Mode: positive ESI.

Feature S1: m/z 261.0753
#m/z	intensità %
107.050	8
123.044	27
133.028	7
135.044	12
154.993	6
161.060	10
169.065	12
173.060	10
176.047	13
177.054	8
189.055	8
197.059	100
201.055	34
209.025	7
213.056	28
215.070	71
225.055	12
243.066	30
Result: Composition C14H13O5+; not identified further. Eluted at 2.2 min.
Fragment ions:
107.050 C7H7O+
123.044 C7H7O2+
133.028 C8H5O2+
135.044 C8H7O2+
161.060 C10H9O2+
169.065 C12H9O+
176.047 C10H8O3+•
177.054 C10H9O3+
189.055 C11H9O3+
197.059 C13H9O2+
201.055 C12H9O3+
215.070 C13H11O3+
225.055 C14H9O3+
243.066 C14H11O4+

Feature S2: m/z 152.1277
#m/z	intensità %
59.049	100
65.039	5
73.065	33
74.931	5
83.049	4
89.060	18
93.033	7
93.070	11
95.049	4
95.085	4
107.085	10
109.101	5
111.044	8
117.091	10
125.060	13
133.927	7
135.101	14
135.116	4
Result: C6H18NO3+; most likely C6H14O3 as [M+NH4]+. No structure assigned. Eluted at 1.9 min.
Fragment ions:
59.049 C3H7O+
65.039 C5H5+
73.065 C4H9O+
83.049 C5H7O+
89.060 C4H9O2+
117.091 C6H13O2+
135.101 C6H15O3+

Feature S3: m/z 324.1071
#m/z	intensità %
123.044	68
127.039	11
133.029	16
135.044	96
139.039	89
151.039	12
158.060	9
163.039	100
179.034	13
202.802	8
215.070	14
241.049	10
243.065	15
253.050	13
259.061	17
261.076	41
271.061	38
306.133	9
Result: C15H18NO7+; most likely C15H14O7 as [M+NH4]+. No structure assigned. Eluted at 2.4 min.
Fragment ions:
123.044 C7H7O2+
127.039 C6H7O3+
133.029 C8H5O2+
135.044 C8H7O2+
139.039 C7H7O3+
151.039 C8H7O3+
158.060 C10H8NO+
163.039 C9H7O3+
179.034 C9H7O4+
215.070 C13H11O3+
241.049 C14H9O4+
243.065 C14H11O4+
253.050 C15H9O4+
259.061 C14H11O5+
261.076 C14H13O5+
271.061 C15H11O5+

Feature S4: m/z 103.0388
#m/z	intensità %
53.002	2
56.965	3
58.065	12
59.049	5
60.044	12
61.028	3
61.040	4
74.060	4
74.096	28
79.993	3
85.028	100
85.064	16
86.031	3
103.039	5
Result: C4H7O3+; most likely C4H6O3 as [M+H]+. No structure assigned. Eluted at 1.9 min.
Fragment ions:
59.049 C3H7O+
85.028 C4H5O2+
103.039 C4H7O3+ precursor
Ranked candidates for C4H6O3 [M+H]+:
Acetoacetic acid, CC(=O)CC(=O)O 0.29
T-HCA, O=C(O)C=CCO 0.08
none of these 0.63

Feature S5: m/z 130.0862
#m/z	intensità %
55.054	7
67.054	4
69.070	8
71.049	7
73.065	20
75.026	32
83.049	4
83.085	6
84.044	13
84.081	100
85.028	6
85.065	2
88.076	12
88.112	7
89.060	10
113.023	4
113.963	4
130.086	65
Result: C6H12NO2+; most likely C6H11NO2 as [M+H]+. No structure assigned. Eluted at 2.0 min.
Fragment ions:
55.054 C4H7+
67.054 C5H7+
69.070 C5H9+
71.049 C4H7O+
73.065 C4H9O+
83.049 C5H7O+
84.044 C4H6NO+
84.081 C5H10N+
85.028 C4H5O2+
88.076 C4H10NO+
89.060 C4H9O2+
130.086 C6H12NO2+ precursor

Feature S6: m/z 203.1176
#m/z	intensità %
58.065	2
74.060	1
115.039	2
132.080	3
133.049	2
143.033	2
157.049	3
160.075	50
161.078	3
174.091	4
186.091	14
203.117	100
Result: C12H15N2O+; most likely C12H14N2O as [M+H]+. No structure assigned. Likely class: Indoles and derivatives. Eluted at 1.7 min.
Fragment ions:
58.065 C3H8N+
132.080 C9H10N+
160.075 C10H10NO+
174.091 C11H12NO+
186.091 C12H12NO+
203.117 C12H15N2O+ precursor

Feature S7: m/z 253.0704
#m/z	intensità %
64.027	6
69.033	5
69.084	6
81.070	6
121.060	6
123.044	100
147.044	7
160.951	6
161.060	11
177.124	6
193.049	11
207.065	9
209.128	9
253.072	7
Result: Composition C12H13O6+; not identified further. Eluted at 2.4 min.
Fragment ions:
69.033 C4H5O+
81.070 C6H9+
123.044 C7H7O2+
147.044 C9H7O2+
161.060 C10H9O2+
193.049 C10H9O4+
207.065 C11H11O4+
253.072 C12H13O6+ precursor
Ranked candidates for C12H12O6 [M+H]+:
CC(=O)OCC1=CC(=O)C=C(COC(C)=O)C1=O 0.17
CC(=O)OCC1=CC(=O)C(COC(C)=O)=CC1=O 0.07
none of these 0.76

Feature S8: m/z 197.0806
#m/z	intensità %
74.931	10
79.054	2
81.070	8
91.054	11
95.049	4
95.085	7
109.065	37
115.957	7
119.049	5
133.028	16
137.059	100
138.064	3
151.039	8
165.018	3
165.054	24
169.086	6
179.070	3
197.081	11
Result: Composition C10H13O4+; not identified further. Eluted at 2.1 min.
Fragment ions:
81.070 C6H9+
91.054 C7H7+
95.049 C6H7O+
95.085 C7H11+
109.065 C7H9O+
119.049 C8H7O+
133.028 C8H5O2+
137.059 C8H9O2+
151.039 C8H7O3+
165.054 C9H9O3+
169.086 C9H13O3+
197.081 C10H13O4+ precursor

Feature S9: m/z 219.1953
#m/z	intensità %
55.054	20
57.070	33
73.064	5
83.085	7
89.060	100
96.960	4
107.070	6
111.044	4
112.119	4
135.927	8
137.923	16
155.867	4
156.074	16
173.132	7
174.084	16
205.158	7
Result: C12H27O3+; most likely C12H26O3 as [M+H]+. No structure assigned. Eluted at 2.1 min.
Fragment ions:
55.054 C4H7+
57.070 C4H9+
73.064 C4H9O+
83.085 C6H11+
107.070 C4H11O3+

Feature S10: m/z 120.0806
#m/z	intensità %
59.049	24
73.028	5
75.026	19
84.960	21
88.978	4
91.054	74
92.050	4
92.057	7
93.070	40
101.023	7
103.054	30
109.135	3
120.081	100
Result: Composition C8H10N+; not identified further. Eluted at 1.7 min.
Fragment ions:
91.054 C7H7+
92.050 C6H6N+
93.070 C7H9+
103.054 C8H7+
120.081 C8H10N+ precursor

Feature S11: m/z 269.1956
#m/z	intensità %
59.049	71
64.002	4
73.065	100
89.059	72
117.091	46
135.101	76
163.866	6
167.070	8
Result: Composition C12H29O6+; not identified further. Eluted at 1.9 min.
Fragment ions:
59.049 C3H7O+
73.065 C4H9O+
89.059 C4H9O2+
117.091 C6H13O2+
135.101 C6H15O3+

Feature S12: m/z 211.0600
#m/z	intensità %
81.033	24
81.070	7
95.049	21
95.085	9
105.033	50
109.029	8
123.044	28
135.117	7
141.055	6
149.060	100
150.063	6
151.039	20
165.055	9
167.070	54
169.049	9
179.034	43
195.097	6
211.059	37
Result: Composition C10H11O5+; not identified further. Eluted at 2.4 min.
Fragment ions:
81.033 C5H5O+
81.070 C6H9+
95.049 C6H7O+
95.085 C7H11+
105.033 C7H5O+
109.029 C6H5O2+
123.044 C7H7O2+
141.055 C7H9O3+
149.060 C9H9O2+
151.039 C8H7O3+
165.055 C9H9O3+
167.070 C9H11O3+
169.049 C8H9O4+
179.034 C9H7O4+
211.059 C10H11O5+ precursor

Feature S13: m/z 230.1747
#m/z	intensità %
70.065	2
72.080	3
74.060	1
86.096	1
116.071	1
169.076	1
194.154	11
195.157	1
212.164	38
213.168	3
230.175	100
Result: C12H24NO3+; most likely C12H23NO3 as [M+H]+. No structure assigned. Eluted at 1.8 min.
Fragment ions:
70.065 C4H8N+
72.080 C4H10N+
194.154 C12H20NO+
212.164 C12H22NO2+
230.175 C12H24NO3+ precursor

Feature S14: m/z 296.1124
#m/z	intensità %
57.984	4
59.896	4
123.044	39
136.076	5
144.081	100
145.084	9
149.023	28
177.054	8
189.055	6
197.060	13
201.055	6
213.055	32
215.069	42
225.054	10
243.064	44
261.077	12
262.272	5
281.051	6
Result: Composition C14H18NO6+; not identified further. Eluted at 2.3 min.
Fragment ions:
123.044 C7H7O2+
136.076 C8H10NO+
144.081 C10H10N+
149.023 C8H5O3+
177.054 C10H9O3+
189.055 C11H9O3+
197.060 C13H9O2+
201.055 C12H9O3+
213.055 C13H9O3+
215.069 C13H11O3+
225.054 C14H9O3+
243.064 C14H11O4+

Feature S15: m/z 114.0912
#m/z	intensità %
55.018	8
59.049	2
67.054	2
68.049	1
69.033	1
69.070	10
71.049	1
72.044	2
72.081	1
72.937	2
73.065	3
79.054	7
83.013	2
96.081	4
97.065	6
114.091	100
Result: Composition C6H12NO+; not identified further. Eluted at 2.3 min.
Fragment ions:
55.018 C3H3O+
59.049 C3H7O+
67.054 C5H7+
68.049 C4H6N+
69.033 C4H5O+
69.070 C5H9+
71.049 C4H7O+
72.044 C3H6NO+
72.081 C4H10N+
73.065 C4H9O+
79.054 C6H7+
96.081 C6H10N+
97.065 C6H9O+
114.091 C6H12NO+ precursor

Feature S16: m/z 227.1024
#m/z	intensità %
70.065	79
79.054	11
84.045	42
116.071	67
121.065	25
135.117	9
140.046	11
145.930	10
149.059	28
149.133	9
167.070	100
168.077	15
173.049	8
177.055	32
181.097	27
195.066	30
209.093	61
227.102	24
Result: C10H15N2O4+; most likely C10H14N2O4 as [M+H]+. No structure assigned. Eluted at 2.0 min.
Fragment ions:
70.065 C4H8N+
79.054 C6H7+
84.045 C4H6NO+
116.071 C5H10NO2+
121.065 C8H9O+
140.046 C7H8O3+•
149.059 C9H9O2+
167.070 C9H11O3+
168.077 C9H12O3+•
181.097 C9H13N2O2+
227.102 C10H15N2O4+ precursor

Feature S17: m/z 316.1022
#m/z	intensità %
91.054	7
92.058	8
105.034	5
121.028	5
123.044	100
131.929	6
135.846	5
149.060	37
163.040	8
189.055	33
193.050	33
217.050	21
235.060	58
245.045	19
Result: Best ion formula, uncertain: C13H18NO8+. Eluted at 2.4 min.
Fragment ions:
91.054 C7H7+
105.034 C7H5O+
121.028 C7H5O2+
123.044 C7H7O2+
149.060 C9H9O2+
163.040 C9H7O3+
189.055 C11H9O3+
193.050 C10H9O4+
217.050 C12H9O4+
235.060 C12H11O5+
245.045 C13H9O5+

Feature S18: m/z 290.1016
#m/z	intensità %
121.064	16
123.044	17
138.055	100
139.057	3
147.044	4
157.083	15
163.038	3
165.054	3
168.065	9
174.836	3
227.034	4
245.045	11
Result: C15H16NO5+; most likely C15H15NO5 as [M+H]+. No structure assigned. Eluted at 1.8 min.
Fragment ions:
121.064 C8H9O+
123.044 C7H7O2+
138.055 C7H8NO2+
147.044 C9H7O2+
168.065 C8H10NO3+
227.034 C13H7O4+
245.045 C13H9O5+
Ranked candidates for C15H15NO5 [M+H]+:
Oc1cc(O)c2c(c1)NC(c1ccc(O)c(O)c1)C(O)C2 0.26
Nc1cc(O)c2c(c1)OC(c1ccc(O)c(O)c1)C(O)C2 0.24
Nc1cc(O)cc2c1CC(O)C(c1ccc(O)c(O)c1)O2 (in silico) 0.06
none of these 0.44

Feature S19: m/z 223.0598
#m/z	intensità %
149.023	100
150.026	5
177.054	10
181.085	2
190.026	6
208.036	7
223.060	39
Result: C11H11O5+; most likely C11H10O5 as [M+H]+. No structure assigned. Eluted at 1.7 min.
Fragment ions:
149.023 C8H5O3+
177.054 C10H9O3+
223.060 C11H11O5+ precursor
Ranked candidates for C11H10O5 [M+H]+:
ethyl 2-(1,3-benzodioxol-5-yl)-2-oxoacetate, CCOC(=O)C(=O)c1ccc2c(c1)OCO2 0.05
2-(2-oxopropoxycarbonyl)benzoic acid, CC(=O)COC(=O)c1ccccc1C(=O)O 0.04
2-(oxiran-2-ylmethoxycarbonyl)benzoic acid, O=C(O)c1ccccc1C(=O)OCC1CO1 0.03
none of these 0.88

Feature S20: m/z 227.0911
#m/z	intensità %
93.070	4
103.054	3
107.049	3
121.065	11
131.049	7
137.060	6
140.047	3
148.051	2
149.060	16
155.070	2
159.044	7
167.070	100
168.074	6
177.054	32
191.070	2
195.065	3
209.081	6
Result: C11H15O5+; most likely C11H14O5 as [M+H]+. No structure assigned. Eluted at 1.8 min.
Fragment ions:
121.065 C8H9O+
131.049 C9H7O+
137.060 C8H9O2+
149.060 C9H9O2+
159.044 C10H7O2+
167.070 C9H11O3+
177.054 C10H9O3+
209.081 C11H13O4+

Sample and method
Organisms in the study include: Aspergillaceae sp., Meruliaceae sp.
Mass spectrometer: Q Exactive Plus
Preparation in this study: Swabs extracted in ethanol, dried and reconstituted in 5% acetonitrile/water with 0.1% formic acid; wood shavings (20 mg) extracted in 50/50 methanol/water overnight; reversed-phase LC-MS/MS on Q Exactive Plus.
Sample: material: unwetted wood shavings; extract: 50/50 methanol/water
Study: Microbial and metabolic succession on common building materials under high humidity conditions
Keywords: metabolomics, built environment, wood
